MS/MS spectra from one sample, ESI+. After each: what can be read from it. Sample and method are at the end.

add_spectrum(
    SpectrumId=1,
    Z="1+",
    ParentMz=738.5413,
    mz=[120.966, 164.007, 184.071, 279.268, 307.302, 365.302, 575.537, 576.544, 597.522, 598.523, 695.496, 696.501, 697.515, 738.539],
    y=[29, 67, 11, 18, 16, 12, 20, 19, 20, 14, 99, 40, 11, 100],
    ann=["", "C2H8NNaO4P+", "", "C19H35O+", "", "", "", "", "", "C34H74NNaO3P+", "C38H73NaO7P+ (C2H5N lost)", "", "", "C40H78NNaO7P+ (precursor)"]
)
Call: Ion formula C40H78NNaO7P+; adduct and structure open. Class: Glycerophospholipids. Confidence 0.90. Retention 779 s.

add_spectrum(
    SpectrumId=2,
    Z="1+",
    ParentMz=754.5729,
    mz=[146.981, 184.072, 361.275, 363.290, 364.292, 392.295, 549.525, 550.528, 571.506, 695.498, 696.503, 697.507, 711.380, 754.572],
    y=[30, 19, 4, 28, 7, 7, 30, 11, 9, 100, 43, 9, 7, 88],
    ann=["C2H5NaO4P+", "", "", "C23H39O3+", "", "C27H38NO+", "", "", "", "C38H73NaO7P+ (C3H9N lost)", "", "", "", "C41H82NNaO7P+ (precursor)"]
)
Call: [M+Na]+ of PC O-33:1, C41H82NO7P. Confidence 0.95. Retention 787 s.

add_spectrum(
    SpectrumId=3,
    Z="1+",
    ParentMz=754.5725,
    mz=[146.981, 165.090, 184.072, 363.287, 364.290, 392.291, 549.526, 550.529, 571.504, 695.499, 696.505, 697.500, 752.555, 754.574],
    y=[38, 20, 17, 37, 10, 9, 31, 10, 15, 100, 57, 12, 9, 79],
    ann=["C2H5NaO4P+", "C10H13O2+", "", "", "", "", "", "", "", "C38H73NaO7P+ (C3H9N lost)", "", "", "", "C41H82NNaO7P+ (precursor)"]
)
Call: [M+Na]+ of PC O-33:1, C41H82NO7P. Confidence 0.96. Retention 690 s.

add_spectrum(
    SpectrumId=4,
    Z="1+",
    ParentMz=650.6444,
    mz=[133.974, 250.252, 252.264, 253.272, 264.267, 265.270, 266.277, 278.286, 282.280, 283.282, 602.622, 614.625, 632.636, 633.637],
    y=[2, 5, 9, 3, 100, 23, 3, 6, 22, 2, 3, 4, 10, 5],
    ann=["", "C17H32N+", "", "", "C18H34N+", "", "", "", "C18H36NO+", "", "", "", "C42H82NO2+ (H2O lost)", ""]
)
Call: ceramide; Cer 18:1;O2/24:0; C42H83NO3; [M+H]+. Double-bond positions are not determined. Retention 662 s.

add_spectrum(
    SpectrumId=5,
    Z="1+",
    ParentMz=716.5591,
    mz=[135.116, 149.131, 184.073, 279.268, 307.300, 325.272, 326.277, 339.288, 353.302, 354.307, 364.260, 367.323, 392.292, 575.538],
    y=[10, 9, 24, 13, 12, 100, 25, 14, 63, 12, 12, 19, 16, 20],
    ann=["C10H15+", "C11H17+", "", "C19H35O+", "C21H39O+", "C20H37O3+", "", "C21H39O3+", "C22H41O3+", "", "", "C26H41N+•", "", "C38H71O3+"]
)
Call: Ion formula C40H79NO7P+; adduct and structure open. Class: Glycerophospholipids. Confidence 1.00. Retention 785 s.

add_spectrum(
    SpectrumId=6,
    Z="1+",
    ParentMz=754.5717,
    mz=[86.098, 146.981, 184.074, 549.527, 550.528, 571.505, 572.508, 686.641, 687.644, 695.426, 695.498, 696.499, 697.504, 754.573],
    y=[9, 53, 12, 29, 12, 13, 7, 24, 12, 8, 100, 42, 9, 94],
    ann=["", "C2H5NaO4P+", "", "C39H67N+•", "", "", "", "", "", "", "C38H73NaO7P+ (C3H9N lost)", "", "", "C41H82NNaO7P+ (precursor)"]
)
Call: [M+Na]+ of PC O-33:1, C41H82NO7P. Confidence 0.95. Retention 752 s.

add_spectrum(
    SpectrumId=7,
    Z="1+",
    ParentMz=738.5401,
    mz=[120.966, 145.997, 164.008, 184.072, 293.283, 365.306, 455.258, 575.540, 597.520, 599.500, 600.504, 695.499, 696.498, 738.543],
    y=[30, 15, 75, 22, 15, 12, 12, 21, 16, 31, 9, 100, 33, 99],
    ann=["", "C2H6NNaO3P+", "C2H8NNaO4P+", "", "", "", "", "", "C38H70NaO3+", "", "", "C38H73NaO7P+ (C2H5N lost)", "", "C40H78NNaO7P+ (precursor)"]
)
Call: Ion formula C40H78NNaO7P+; adduct and structure open. Class: Glycerophospholipids. Confidence 0.90. Retention 718 s.

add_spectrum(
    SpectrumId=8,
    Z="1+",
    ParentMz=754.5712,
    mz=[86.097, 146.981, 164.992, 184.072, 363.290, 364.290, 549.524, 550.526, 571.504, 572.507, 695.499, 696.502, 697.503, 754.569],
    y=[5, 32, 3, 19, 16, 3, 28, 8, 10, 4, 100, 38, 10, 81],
    ann=["C5H12N+", "C2H5NaO4P+", "", "", "C23H39O3+", "", "C36H69O3+", "", "", "", "C38H73NaO7P+ (C3H9N lost)", "", "", "C41H82NNaO7P+ (precursor)"]
)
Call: [M+Na]+ of PC O-33:1, C41H82NO7P. Confidence 0.97. Retention 790 s.

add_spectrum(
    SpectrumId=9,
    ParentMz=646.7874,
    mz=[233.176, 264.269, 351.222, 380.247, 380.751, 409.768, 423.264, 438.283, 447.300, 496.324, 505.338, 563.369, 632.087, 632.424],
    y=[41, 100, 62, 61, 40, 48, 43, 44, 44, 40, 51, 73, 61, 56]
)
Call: No annotation. Retention 688 s.

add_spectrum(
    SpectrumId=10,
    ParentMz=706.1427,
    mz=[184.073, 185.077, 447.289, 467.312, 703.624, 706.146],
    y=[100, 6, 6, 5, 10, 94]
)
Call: Unassigned. Retention 737 s.

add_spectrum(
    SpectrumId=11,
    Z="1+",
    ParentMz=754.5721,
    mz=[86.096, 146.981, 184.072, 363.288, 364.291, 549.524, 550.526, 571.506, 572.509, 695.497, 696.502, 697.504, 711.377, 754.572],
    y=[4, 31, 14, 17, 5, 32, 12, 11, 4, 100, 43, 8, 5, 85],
    ann=["C5H12N+", "C2H5NaO4P+", "", "", "", "C36H69O3+", "", "", "", "C38H73NaO7P+ (C3H9N lost)", "", "", "", "C41H82NNaO7P+ (precursor)"]
)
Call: [M+Na]+ of PC O-33:1, C41H82NO7P. Confidence 0.96. Retention 788 s.

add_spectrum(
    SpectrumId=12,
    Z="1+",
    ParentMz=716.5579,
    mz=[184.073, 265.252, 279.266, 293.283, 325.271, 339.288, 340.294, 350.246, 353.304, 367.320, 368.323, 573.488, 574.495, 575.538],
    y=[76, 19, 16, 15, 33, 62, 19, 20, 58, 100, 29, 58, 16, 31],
    ann=["", "C18H33O+", "C19H35O+", "C20H37O+", "C20H37O3+", "C21H39O3+", "", "", "C22H41O3+", "C23H43O3+", "", "C37H65O4+", "C33H69NO4P+", "C38H71O3+"]
)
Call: Ion formula C40H79NO7P+; adduct and structure open. Class: Glycerophospholipids. Confidence 0.99. Retention 663 s.

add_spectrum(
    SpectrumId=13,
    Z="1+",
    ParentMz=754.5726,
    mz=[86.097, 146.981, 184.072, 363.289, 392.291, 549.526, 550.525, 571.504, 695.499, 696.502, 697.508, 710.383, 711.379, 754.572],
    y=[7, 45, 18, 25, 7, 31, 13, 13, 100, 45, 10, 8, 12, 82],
    ann=["C5H12N+", "C2H5NaO4P+", "", "C23H39O3+", "", "", "", "", "C38H73NaO7P+ (C3H9N lost)", "", "", "", "", "C41H82NNaO7P+ (precursor)"]
)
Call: [M+Na]+ of PC O-33:1, C41H82NO7P. Confidence 0.95. Retention 785 s.

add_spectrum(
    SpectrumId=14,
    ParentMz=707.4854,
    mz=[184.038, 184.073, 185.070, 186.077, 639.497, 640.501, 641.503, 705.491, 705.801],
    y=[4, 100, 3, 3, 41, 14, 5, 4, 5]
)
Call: Unassigned. Retention 698 s.

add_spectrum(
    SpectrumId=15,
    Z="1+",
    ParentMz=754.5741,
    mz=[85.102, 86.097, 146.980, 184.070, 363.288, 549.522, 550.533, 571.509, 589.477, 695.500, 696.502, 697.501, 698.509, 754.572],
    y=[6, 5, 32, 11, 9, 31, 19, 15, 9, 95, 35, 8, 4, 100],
    ann=["C6H13+", "C5H12N+", "C2H5NaO4P+", "", "", "", "", "C38H67O3+", "", "C38H73NaO7P+ (C3H9N lost)", "", "", "", "C41H82NNaO7P+ (precursor)"]
)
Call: [M+Na]+ of PC O-33:1, C41H82NO7P. Confidence 0.97. Retention 722 s.

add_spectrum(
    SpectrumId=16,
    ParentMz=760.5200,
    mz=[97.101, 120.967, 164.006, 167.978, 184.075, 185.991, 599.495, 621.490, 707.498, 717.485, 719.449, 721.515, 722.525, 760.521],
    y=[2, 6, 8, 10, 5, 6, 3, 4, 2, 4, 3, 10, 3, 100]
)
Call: No confident match or formula. Retention 783 s.

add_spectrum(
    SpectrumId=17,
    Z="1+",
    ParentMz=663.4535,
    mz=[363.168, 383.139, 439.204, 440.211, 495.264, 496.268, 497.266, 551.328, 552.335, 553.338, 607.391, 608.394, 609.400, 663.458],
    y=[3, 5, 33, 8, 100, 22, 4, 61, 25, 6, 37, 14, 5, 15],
    ann=["", "C22H24O4P+", "C26H32O4P+", "", "C30H40O4P+", "", "", "C34H48O4P+", "C34H49O4P+•", "", "C38H56O4P+ (C4H8 lost)", "", "", "C42H64O4P+ (precursor)"]
)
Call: Tris(2,4-di-tert-butylphenyl)phosphate, C42H63O4P, [M+H]+, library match (level 2). SMILES c1(C(C)(C)C)ccc(OP(=O)(Oc2ccc(C(C)(C)C)cc2C(C)(C)C)Oc2ccc(C(C)(C)C)cc2C(C)(C)C)c(C(C)(C)C)c1. Compound class: Organic acids and derivatives > Organic phosphoric acids and derivatives. Retention 710 s.

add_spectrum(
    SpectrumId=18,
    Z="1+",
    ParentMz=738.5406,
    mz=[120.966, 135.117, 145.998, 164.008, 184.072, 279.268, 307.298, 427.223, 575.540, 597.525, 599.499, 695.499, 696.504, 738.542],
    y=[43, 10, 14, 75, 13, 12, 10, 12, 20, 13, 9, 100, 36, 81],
    ann=["", "C10H15+", "C2H6NNaO3P+", "C2H8NNaO4P+", "", "C19H35O+", "", "C20H37NaO6P+", "", "", "", "C38H73NaO7P+ (C2H5N lost)", "", "C40H78NNaO7P+ (precursor)"]
)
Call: Ion formula C40H78NNaO7P+; adduct and structure open. Class: Glycerophospholipids. Confidence 0.90. Retention 781 s.

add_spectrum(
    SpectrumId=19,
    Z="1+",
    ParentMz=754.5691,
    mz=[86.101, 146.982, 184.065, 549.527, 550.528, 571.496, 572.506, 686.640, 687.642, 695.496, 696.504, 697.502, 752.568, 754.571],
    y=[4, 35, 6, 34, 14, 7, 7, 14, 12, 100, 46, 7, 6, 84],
    ann=["", "", "", "C39H67N+•", "", "", "", "", "", "C38H73NaO7P+ (C3H9N lost)", "", "", "", ""]
)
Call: [M+Na]+ of PC O-33:1, C41H82NO7P. Confidence 0.95. Retention 754 s.

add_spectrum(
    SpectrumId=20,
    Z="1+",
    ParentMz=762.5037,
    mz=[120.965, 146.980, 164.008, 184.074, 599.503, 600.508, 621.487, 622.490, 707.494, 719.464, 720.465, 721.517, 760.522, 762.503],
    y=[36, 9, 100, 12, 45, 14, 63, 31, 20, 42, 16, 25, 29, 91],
    ann=["", "C2H5NaO4P+", "C2H8NNaO4P+", "", "", "", "", "", "", "C39H69NaO8P+ (C2H5N lost)", "", "", "", "C41H74NNaO8P+ (precursor)"]
)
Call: Ion formula C41H74NNaO8P+; adduct and structure open. Class: Glycerophospholipids. Confidence 0.95. Retention 659 s.

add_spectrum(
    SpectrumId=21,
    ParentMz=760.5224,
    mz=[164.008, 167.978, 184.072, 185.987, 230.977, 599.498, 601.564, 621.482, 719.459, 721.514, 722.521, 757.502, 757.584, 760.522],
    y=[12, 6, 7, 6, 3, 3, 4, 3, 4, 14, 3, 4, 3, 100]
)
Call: No confident match or formula. Retention 782 s.

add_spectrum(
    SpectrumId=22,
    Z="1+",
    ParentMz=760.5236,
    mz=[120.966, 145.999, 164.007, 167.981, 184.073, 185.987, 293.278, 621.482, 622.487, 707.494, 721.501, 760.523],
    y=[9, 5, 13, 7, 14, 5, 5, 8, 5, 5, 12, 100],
    ann=["", "C4H5NO3P+", "", "", "", "", "", "", "", "C41H72O7P+ (C3H3N lost)", "C41H72NO7P+•", "C44H75NO7P+ (precursor)"]
)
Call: ether phosphatidylcholine; PC O-36:8; C44H74NO7P; [M+H]+. Retention 777 s.

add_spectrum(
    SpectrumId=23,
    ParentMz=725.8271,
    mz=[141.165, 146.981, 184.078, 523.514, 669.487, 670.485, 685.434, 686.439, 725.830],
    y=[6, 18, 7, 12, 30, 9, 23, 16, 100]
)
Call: Not annotated. Retention 764 s.

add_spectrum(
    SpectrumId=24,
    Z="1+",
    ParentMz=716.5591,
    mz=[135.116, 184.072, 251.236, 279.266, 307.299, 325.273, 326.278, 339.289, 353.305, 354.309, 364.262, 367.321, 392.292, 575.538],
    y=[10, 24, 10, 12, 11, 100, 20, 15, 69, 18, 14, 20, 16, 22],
    ann=["C10H15+", "", "C17H31O+", "C19H35O+", "C21H39O+", "C20H37O3+", "", "C21H39O3+", "C22H41O3+", "", "", "C23H43O3+", "", "C38H71O3+"]
)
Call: Ion formula C40H79NO7P+; adduct and structure open. Class: Glycerophospholipids. Confidence 1.00. Retention 786 s.

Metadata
Source given for the study: food metagenome
Acquired on: maXis
Study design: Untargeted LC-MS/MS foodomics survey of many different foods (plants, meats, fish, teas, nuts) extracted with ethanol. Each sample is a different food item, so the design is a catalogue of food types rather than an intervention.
Material: small meal worm
Setting: food
Food type: Worm
Method: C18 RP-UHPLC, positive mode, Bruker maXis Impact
Extract: ethanol
Study: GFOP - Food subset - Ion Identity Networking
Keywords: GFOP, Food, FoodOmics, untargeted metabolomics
